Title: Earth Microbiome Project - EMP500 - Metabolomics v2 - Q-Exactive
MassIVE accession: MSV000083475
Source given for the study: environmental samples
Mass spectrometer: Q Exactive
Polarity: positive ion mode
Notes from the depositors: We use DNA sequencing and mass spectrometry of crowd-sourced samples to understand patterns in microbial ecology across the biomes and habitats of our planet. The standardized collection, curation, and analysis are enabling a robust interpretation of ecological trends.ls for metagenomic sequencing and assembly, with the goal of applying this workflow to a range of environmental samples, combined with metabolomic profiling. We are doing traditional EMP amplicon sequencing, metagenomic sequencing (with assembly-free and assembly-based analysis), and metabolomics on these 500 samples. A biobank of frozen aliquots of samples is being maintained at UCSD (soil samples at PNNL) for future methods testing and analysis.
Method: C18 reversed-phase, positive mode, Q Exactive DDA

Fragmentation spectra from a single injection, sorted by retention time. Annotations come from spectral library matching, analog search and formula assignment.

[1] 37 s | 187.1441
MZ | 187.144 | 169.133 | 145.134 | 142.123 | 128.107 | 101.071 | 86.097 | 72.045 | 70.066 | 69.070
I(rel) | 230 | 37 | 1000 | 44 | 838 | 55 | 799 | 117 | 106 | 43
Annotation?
C9H18N2O2, seen as [M+H]+. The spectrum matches N-(5-acetamidopentyl)acetamide, CC(=O)NCCCCCNC(C)=O (MSI level 2). No standard was run, so an isomer is possible.
Peaks: 187.144 = C9H19N2O2+ (precursor) | 169.133 = C9H17N2O+ loss of H2O | 145.134 = C7H17N2O+ loss of C2H2O | 128.107 = C7H14NO+ (*CCCCCNC(C)=O) | 86.097 = C5H12N+ loss of C4H7NO2 | 72.045 = C3H6NO+ loss of C6H13NO | 69.070 = C5H9+ loss of C4H10N2O2

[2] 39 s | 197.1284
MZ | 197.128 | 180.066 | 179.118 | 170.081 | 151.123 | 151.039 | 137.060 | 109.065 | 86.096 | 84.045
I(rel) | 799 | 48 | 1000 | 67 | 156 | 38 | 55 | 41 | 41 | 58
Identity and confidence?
Ion formula C10H17N2O2+; adduct and structure open. Possibly formed in the source.
Peaks: 197.128 = C10H17N2O2+ (precursor) | 179.118 = C10H15N2O+ loss of H2O | 151.123 = C9H15N2+ loss of CH2O2 | 137.060 = C8H9O2+ loss of C2H8N2 | 109.065 = C7H9O+ loss of C3H8N2O | 86.096 = C5H12N+ loss of C5H5NO2 | 84.045 = C4H6NO+ loss of C6H11NO

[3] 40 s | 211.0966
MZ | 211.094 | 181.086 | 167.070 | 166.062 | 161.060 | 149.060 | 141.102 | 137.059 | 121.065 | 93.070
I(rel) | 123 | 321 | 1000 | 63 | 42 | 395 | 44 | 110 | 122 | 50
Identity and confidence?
Ion formula C11H15O4+; adduct and structure open.
Peaks: 181.086 = C10H13O3+ loss of CH2O | 167.070 = C9H11O3+ loss of C2H4O | 161.060 = C10H9O2+ loss of CH6O2 | 149.060 = C9H9O2+ loss of C2H6O2 | 137.059 = C8H9O2+ loss of C3H6O2 | 121.065 = C8H9O+ loss of C3H6O3 | 93.070 = C7H9+ loss of C4H6O4

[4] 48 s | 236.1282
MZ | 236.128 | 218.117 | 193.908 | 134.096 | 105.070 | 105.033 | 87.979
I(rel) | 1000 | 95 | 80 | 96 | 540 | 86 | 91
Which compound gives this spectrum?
Ion formula C13H18NO3+; adduct and structure open.
Peaks: 236.128 = C13H18NO3+ (precursor) | 218.117 = C13H16NO2+ loss of H2O | 134.096 = C9H12N+ loss of C4H6O3 | 105.070 = C8H9+ loss of C5H9NO3 | 105.033 = C7H5O+ loss of C6H13NO2

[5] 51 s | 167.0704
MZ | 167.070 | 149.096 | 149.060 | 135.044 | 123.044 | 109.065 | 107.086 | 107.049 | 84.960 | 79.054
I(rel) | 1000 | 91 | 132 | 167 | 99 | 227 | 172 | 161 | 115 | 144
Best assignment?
Ion formula C9H11O3+; adduct and structure open.
Peaks: 167.070 = C9H11O3+ (precursor) | 149.060 = C9H9O2+ loss of H2O | 135.044 = C8H7O2+ loss of CH4O | 123.044 = C7H7O2+ loss of C2H4O | 109.065 = C7H9O+ loss of C2H2O2 | 107.049 = C7H7O+ loss of C2H4O2 | 79.054 = C6H7+ loss of C3H4O3

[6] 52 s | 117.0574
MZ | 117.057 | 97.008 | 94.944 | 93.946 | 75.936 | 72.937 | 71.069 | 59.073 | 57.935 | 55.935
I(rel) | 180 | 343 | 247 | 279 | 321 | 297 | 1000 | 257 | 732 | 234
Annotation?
Unassigned.

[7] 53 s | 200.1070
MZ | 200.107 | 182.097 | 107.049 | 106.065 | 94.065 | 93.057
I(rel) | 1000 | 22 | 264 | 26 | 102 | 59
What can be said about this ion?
Ion C13H14NO+, likely [M+H]+ of C13H13NO; structure open.
Peaks: 200.107 = C13H14NO+ (precursor) | 182.097 = C13H12N+ loss of H2O | 107.049 = C7H7O+ loss of C6H7N | 106.065 = C7H8N+ loss of C6H6O | 94.065 = C6H8N+ loss of C7H6O | 93.057 = C6H7N+•

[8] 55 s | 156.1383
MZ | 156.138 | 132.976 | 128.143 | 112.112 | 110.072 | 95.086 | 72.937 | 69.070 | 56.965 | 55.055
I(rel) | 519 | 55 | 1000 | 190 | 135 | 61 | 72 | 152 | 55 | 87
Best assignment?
Ion formula C9H18NO+; adduct and structure open.
Peaks: 156.138 = C9H18NO+ (precursor) | 128.143 = C8H18N+ loss of CO | 112.112 = C7H14N+ loss of C2H4O | 95.086 = C7H11+ loss of C2H7NO | 69.070 = C5H9+ loss of C4H9NO | 55.055 = C4H7+ loss of C5H11NO

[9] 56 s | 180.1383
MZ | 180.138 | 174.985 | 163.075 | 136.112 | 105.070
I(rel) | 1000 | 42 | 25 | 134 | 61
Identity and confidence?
Ion formula C11H18NO+; adduct and structure open.
Peaks: 180.138 = C11H18NO+ (precursor) | 136.112 = C9H14N+ loss of C2H4O | 105.070 = C8H9+ loss of C3H9NO

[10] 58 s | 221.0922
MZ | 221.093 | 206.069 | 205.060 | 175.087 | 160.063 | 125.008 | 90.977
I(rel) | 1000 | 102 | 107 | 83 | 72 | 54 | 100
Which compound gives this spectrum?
Ion C11H13N2O3+, likely [M+H]+ of C11H12N2O3; structure open.
Chance of each structure for C11H12N2O3 [M+H]+: 5,6-dimethoxy-4-methyl-3H-quinazolin-2-one, COc1ccc2nc(=O)[nH]c(C)c2c1OC: 0.40 | other: 0.60
Peaks: 221.093 = C11H13N2O3+ (precursor) | 206.069 = C10H10N2O3+• | 205.060 = C10H9N2O3+ loss of CH4 | 175.087 = C10H11N2O+ loss of CH2O2 | 160.063 = C9H8N2O+•

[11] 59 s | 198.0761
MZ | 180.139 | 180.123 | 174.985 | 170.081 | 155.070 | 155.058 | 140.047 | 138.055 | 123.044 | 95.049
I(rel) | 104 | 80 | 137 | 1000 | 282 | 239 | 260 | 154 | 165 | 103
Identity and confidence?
Ion formula C9H12NO4+; adduct and structure open.
Peaks: 170.081 = C8H12NO3+ loss of CO | 155.070 = C8H11O3+ loss of HNCO | 155.058 = C7H9NO3+• | 140.047 = C7H8O3+• | 138.055 = C7H8NO2+ loss of C2H4O2 | 123.044 = C7H7O2+ loss of C2H5NO2 | 95.049 = C6H7O+ loss of C3H5NO3

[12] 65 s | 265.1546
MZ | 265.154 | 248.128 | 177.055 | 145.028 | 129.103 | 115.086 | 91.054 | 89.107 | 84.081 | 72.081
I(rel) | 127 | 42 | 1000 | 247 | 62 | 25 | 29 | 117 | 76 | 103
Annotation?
Putatively Feruloylputrescine (C14H20N2O3, [M+H]+): COc1cc(C=CC(=O)NCCCCN)ccc1O.
Peaks: 265.154 = C14H21N2O3+ (precursor) | 248.128 = C14H18NO3+ loss of NH3 | 177.055 = C10H9O3+ feruloyl acylium | 145.028 = C9H5O2+ loss of C5H16N2O | 115.086 = C5H11N2O+ (*C(=O)NCCCCN) | 89.107 = C4H13N2+ (*NCCCCN) | 72.081 = C4H10N+ (*CCCCN)

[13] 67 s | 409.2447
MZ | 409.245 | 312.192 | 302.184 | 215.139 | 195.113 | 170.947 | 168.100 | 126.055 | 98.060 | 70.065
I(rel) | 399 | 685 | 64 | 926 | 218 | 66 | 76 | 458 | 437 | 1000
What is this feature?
Ion C20H33N4O5+, likely [M+H]+ of C20H32N4O5; structure open.
Chance of each structure for C20H32N4O5 [M+H]+: CC(C)C(NC(=O)C1CCCN1C(=O)C1CCCN1C(=O)C1CCCN1)C(=O)O (in silico): 0.22 | other: 0.78
Peaks: 409.245 = C20H33N4O5+ (precursor) | 312.192 = C15H26N3O4+ loss of C5H7NO | 215.139 = C10H19N2O3+ loss of C10H14N2O2 | 195.113 = C10H15N2O2+ | 126.055 = C6H8NO2+ | 98.060 = C5H8NO+ | 70.065 = C4H8N+

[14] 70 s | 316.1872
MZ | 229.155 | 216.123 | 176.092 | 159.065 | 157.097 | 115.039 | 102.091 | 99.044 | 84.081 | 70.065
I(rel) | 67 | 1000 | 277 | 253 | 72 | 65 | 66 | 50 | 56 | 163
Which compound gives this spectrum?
Ion C14H26N3O5+, likely [M+H]+ of C14H25N3O5; structure open.
Chance of each structure for C14H25N3O5 [M+H]+: Ser-Pro-Ile, CCC(C)C(NC(=O)C1CCCN1C(=O)C(N)CO)C(=O)O: 0.18 | Ser-Pro-Leu, CC(C)CC(NC(=O)C1CCCN1C(=O)C(N)CO)C(=O)O: 0.06 | other: 0.76
Peaks: 229.155 = C11H21N2O3+ loss of C3H5NO2 | 216.123 = C10H18NO4+ loss of C4H8N2O | 176.092 = C7H14NO4+ loss of C7H12N2O | 159.065 = C7H11O4+ loss of C7H15N3O | 157.097 = C7H13N2O2+ loss of C7H13NO3 | 115.039 = C5H7O3+ | 102.091 = C5H12NO+ | 99.044 = C5H7O2+ | 84.081 = C5H10N+ | 70.065 = C4H8N+

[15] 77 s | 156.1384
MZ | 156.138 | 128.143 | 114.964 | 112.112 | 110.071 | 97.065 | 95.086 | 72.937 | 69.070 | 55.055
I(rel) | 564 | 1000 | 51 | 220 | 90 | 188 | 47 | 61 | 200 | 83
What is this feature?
Ion formula C9H18NO+; adduct and structure open.
Peaks: 156.138 = C9H18NO+ (precursor) | 128.143 = C8H18N+ loss of CO | 112.112 = C7H14N+ loss of C2H4O | 97.065 = C6H9O+ loss of C3H9N | 95.086 = C7H11+ loss of C2H7NO | 69.070 = C5H9+ loss of C4H9NO | 55.055 = C4H7+ loss of C5H11NO

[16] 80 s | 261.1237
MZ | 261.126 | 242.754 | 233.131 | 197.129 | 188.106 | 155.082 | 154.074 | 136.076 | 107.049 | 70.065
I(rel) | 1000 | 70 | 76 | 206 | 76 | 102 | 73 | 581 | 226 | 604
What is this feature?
C14H16N2O3, [M+H]+: cyclo(tyrosyl-prolyl) or an isomer (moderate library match). c1cc(CC2N=C(O)C3CCCN3C2=O)ccc1O.
Peaks: 261.126 = C14H17N2O3+ (precursor) | 155.082 = C7H11N2O2+ loss of C7H6O | 154.074 = C7H10N2O2+• | 136.076 = C8H10NO+ loss of C6H7NO2 | 107.049 = C7H7O+ loss of C7H10N2O2 | 70.065 = C4H8N+ loss of C10H9NO3

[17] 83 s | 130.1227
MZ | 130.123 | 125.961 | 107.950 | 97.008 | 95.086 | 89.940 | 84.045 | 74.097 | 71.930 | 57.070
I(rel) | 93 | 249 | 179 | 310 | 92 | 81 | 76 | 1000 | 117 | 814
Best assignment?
Ion formula C7H16NO+; adduct and structure open.
Peaks: 130.123 = C7H16NO+ (precursor) | 95.086 = C7H11+ loss of H2O + NH3 | 74.097 = C4H12N+ loss of C3H4O | 57.070 = C4H9+ loss of C3H7NO

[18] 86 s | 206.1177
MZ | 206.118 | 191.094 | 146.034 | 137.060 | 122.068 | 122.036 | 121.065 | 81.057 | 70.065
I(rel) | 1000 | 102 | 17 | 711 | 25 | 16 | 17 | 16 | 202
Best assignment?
Ion formula C12H16NO2+; adduct and structure open.
Peaks: 206.118 = C12H16NO2+ (precursor) | 191.094 = C11H13NO2+• | 137.060 = C8H9O2+ loss of C4H7N | 70.065 = C4H8N+ loss of C8H8O2

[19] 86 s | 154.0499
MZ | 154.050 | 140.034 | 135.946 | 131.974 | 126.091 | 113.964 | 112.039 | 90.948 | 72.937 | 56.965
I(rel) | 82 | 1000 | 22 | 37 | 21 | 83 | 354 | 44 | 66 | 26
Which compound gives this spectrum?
Ion C7H8NO3+, likely [M+H]+ of C7H7NO3; structure open.
Peaks: 154.050 = C7H8NO3+ (precursor) | 140.034 = C6H6NO3+ loss of CH2 | 112.039 = C5H6NO2+ loss of C2H2O

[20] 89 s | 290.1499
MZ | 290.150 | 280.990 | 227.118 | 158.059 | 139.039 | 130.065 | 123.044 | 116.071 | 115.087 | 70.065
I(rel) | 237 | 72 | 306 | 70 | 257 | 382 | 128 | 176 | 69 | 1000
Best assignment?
Ion C15H20N3O3+, likely [M+H]+ of C15H19N3O3; structure open.
Chance of each structure for C15H19N3O3 [M+H]+: 2-amino-5-[[2-(1H-indol-3-yl)acetyl]amino]pentanoic acid, NC(CCCNC(=O)Cc1c[nH]c2ccccc12)C(=O)O (in silico): 0.20 | other: 0.80
Peaks: 290.150 = C15H20N3O3+ (precursor) | 227.118 = C14H15N2O+ loss of CH5NO2 | 158.059 = C10H8NO+ loss of C5H12N2O2 | 139.039 = C7H7O3+ loss of C8H13N3 | 130.065 = C9H8N+ loss of C6H12N2O3 | 123.044 = C7H7O2+ loss of C8H13N3O | 116.071 = C5H10NO2+ loss of C10H10N2O | 115.087 = C5H11N2O+ loss of C10H9NO2 | 70.065 = C4H8N+

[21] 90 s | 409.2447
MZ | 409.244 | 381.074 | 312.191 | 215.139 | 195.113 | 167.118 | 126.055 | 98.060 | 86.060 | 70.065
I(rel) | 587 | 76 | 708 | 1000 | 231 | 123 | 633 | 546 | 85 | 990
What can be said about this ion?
Ion C20H33N4O5+, likely [M+H]+ of C20H32N4O5; structure open.
Chance of each structure for C20H32N4O5 [M+H]+: CC(C)C(NC(=O)C1CCCN1C(=O)C1CCCN1C(=O)C1CCCN1)C(=O)O (in silico): 0.22 | other: 0.78
Peaks: 409.244 = C20H33N4O5+ (precursor) | 312.191 = C15H26N3O4+ loss of C5H7NO | 215.139 = C10H19N2O3+ loss of C10H14N2O2 | 195.113 = C10H15N2O2+ | 167.118 = C9H15N2O+ | 126.055 = C6H8NO2+ | 98.060 = C5H8NO+ | 86.060 = C4H8NO+ | 70.065 = C4H8N+

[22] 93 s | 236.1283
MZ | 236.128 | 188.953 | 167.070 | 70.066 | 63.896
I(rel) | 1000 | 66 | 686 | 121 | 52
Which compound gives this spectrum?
Ion formula C13H18NO3+; adduct and structure open.
Peaks: 236.128 = C13H18NO3+ (precursor) | 167.070 = C9H11O3+ loss of C4H7N | 70.066 = C4H8N+ loss of C9H10O3

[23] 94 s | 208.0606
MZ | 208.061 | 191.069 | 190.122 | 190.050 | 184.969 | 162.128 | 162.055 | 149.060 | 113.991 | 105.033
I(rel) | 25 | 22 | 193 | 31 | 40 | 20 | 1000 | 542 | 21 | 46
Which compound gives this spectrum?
Ion C10H10NO4+, likely [M+H]+ of C10H9NO4; structure open.
Peaks: 208.061 = C10H10NO4+ (precursor) | 162.055 = C9H8NO2+ loss of CH2O2 | 149.060 = C9H9O2+ loss of CHNO2 | 105.033 = C7H5O+ loss of C3H5NO3

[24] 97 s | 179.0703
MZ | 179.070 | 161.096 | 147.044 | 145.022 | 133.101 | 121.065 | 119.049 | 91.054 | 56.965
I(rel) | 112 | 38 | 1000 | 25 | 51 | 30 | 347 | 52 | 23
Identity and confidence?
Ion formula C10H11O3+; adduct and structure open.
Peaks: 179.070 = C10H11O3+ (precursor) | 147.044 = C9H7O2+ loss of CH4O | 119.049 = C8H7O+ loss of C2H4O2 | 91.054 = C7H7+ loss of C3H4O3

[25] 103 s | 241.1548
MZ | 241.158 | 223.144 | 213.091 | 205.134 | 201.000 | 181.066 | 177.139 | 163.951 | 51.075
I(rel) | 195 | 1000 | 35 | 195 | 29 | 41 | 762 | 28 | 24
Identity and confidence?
Ion C12H21N2O3+, likely [M+H]+ of C12H20N2O3; structure open.
Peaks: 223.144 = C12H19N2O2+ loss of H2O | 205.134 = C12H17N2O+ loss of 2 H2O | 177.139 = C11H17N2+ loss of CH2O2 + H2O

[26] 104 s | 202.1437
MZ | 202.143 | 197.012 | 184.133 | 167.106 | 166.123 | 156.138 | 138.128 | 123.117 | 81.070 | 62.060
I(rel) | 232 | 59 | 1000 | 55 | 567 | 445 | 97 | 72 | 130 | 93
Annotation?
Ion C10H20NO3+, likely [M+H]+ of C10H19NO3; structure open.
Chance of each structure for C10H19NO3 [M+H]+: 10-amino-9-oxodecanoic acid, NCC(=O)CCCCCCCC(=O)O: 0.10 | other: 0.90
Peaks: 202.143 = C10H20NO3+ (precursor) | 184.133 = C10H18NO2+ loss of H2O | 167.106 = C10H15O2+ loss of H2O + NH3 | 166.123 = C10H16NO+ loss of 2 H2O | 156.138 = C9H18NO+ loss of CH2O2 | 138.128 = C9H16N+ loss of CH2O2 + H2O | 123.117 = C9H15+ loss of CH5NO3 | 81.070 = C6H9+ loss of C4H11NO3 | 62.060 = C2H8NO+ loss of C8H12O2

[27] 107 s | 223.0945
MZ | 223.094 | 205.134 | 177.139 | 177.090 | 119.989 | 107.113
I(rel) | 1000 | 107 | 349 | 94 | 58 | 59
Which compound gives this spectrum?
Not annotated.

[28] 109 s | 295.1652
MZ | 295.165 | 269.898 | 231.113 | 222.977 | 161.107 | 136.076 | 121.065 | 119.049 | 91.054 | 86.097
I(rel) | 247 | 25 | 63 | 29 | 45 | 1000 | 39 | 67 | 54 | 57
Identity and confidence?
H-Tyr-Leu-OH, CC(C)CC(NC(=O)C(N)Cc1ccc(O)cc1)C(=O)O or a close isomer (C15H22N2O4, [M+H]+). Likely class: Carboxylic acids and derivatives.
Chance of each structure for C15H22N2O4 [M+H]+: H-Tyr-Leu-OH, CC(C)CC(NC(=O)C(N)Cc1ccc(O)cc1)C(=O)O: 0.39 | H-Tyr-Ile-OH, CCC(C)C(NC(=O)C(N)Cc1ccc(O)cc1)C(=O)O: 0.09 | other: 0.52
Peaks: 295.165 = C15H23N2O4+ (precursor) | 231.113 = C13H15N2O2+ loss of C2H8O2 | 161.107 = C10H13N2+ loss of C5H10O4 | 136.076 = C8H10NO+ loss of C7H13NO3 | 119.049 = C8H7O+ loss of C7H16N2O3 | 91.054 = C7H7+ | 86.097 = C5H12N+

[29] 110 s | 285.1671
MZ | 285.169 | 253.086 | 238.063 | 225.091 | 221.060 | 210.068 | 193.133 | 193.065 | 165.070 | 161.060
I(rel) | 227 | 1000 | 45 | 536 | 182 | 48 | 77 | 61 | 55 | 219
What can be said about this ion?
Unassigned.

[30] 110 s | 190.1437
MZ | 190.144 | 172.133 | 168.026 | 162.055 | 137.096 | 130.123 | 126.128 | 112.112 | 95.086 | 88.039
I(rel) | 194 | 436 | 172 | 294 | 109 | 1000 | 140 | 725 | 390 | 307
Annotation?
Ion C9H20NO3+, likely [M+H]+ of C9H19NO3; structure open. Likely class: Carboxylic acids and derivatives.
Chance of each structure for C9H19NO3 [M+H]+: CCCCCC(O)C(N)CC(=O)O (in silico): 0.19 | CCCCC(O)CC(N)CC(=O)O (in silico): 0.03 | other: 0.78
Peaks: 190.144 = C9H20NO3+ (precursor) | 172.133 = C9H18NO2+ loss of H2O | 137.096 = C9H13O+ loss of 2 H2O + NH3 | 130.123 = C7H16NO+ loss of C2H4O2 | 126.128 = C8H16N+ loss of CH2O2 + H2O | 112.112 = C7H14N+ loss of C2H6O3 | 95.086 = C7H11+ loss of C2H9NO3 | 88.039 = C3H6NO2+ loss of C6H14O
